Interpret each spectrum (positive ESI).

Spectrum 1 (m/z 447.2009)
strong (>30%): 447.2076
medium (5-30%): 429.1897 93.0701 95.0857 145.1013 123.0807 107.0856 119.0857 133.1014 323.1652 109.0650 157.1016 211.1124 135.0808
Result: No confident match or formula. Elutes at 7.3 min.

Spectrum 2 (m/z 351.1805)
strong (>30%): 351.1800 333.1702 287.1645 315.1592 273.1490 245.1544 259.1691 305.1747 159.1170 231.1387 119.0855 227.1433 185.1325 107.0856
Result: Ion C19H27O6+, likely [M+H]+ of C19H26O6; structure open. Elutes at 7.3 min.
Peak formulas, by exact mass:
  351.1800: precursor
  333.1702: C19H25O5+ (loss of H2O)
  315.1592: C19H23O4+ (loss of 2 H2O)
  305.1747: C18H25O4+ (loss of CH2O2)
  287.1645: C18H23O3+ (loss of CH2O2 + H2O)
  273.1490: C17H21O3+ (loss of C2H6O3)
  259.1691: C17H23O2+ (loss of C2H4O4)
  245.1544: C16H21O2+
  231.1387: C15H19O2+
  227.1433: C16H19O+
  185.1325: C14H17+
  159.1170: C12H15+
  119.0855: C9H11+
  107.0856: C8H11+

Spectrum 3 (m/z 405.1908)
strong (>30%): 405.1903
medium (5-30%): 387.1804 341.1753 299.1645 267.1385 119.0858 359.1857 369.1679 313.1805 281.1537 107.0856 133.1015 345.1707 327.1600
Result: Ion formula C22H29O7+; adduct and structure open. Elutes at 7.3 min.
Peak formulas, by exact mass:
  405.1903: precursor
  387.1804: C22H27O6+ (loss of H2O)
  359.1857: C21H27O5+ (loss of CH2O2)
  345.1707: C20H25O5+ (loss of C2H4O2)
  341.1753: C21H25O4+ (loss of CH2O2 + H2O)
  327.1600: C20H23O4+ (loss of C2H6O3)
  313.1805: C20H25O3+ (loss of C2H4O4)
  299.1645: C19H23O3+
  281.1537: C19H21O2+
  267.1385: C18H19O2+
  133.1015: C10H13+
  119.0858: C9H11+
  107.0856: C8H11+

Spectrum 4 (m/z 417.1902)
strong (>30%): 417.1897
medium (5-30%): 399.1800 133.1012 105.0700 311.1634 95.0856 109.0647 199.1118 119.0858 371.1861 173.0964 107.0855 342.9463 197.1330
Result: Ion formula probably C23H29O7+. Elutes at 7.3 min.
Peak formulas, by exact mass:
  417.1897: precursor
  399.1800: C23H27O6+ (loss of H2O)
  371.1861: C22H27O5+ (loss of CH2O2)
  311.1634: C20H23O3+
  199.1118: C14H15O+
  197.1330: C15H17+
  173.0964: C12H13O+
  133.1012: C10H13+
  119.0858: C9H11+
  109.0647: C7H9O+
  107.0855: C8H11+
  105.0700: C8H9+
  95.0856: C7H11+

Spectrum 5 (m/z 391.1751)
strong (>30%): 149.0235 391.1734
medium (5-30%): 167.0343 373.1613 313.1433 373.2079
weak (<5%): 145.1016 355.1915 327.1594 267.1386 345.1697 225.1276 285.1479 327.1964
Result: Ion formula C21H27O7+; adduct and structure open. Elutes at 7.3 min.
Peak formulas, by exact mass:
  391.1734: precursor
  345.1697: C20H25O5+ (loss of CH2O2)
  327.1594: C20H23O4+ (loss of CH2O2 + H2O)
  313.1433: C19H21O4+ (loss of C2H6O3)
  285.1479: C18H21O3+
  267.1386: C18H19O2+
  225.1276: C16H17O+
  167.0343: C8H7O4+
  149.0235: C8H5O3+
  145.1016: C11H13+

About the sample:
Source given for the study: environmental samples
Mass spectrometer: Q Exactive
Study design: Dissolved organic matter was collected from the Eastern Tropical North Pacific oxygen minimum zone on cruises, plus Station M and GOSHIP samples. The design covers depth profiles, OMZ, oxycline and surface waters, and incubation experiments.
Extract: solid phase extraction (PPL), methanol
Material: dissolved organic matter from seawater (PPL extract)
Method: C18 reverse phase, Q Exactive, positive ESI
Study: Lab ETNP 2017 and 2018
Keywords: DOM, marine metabolomes
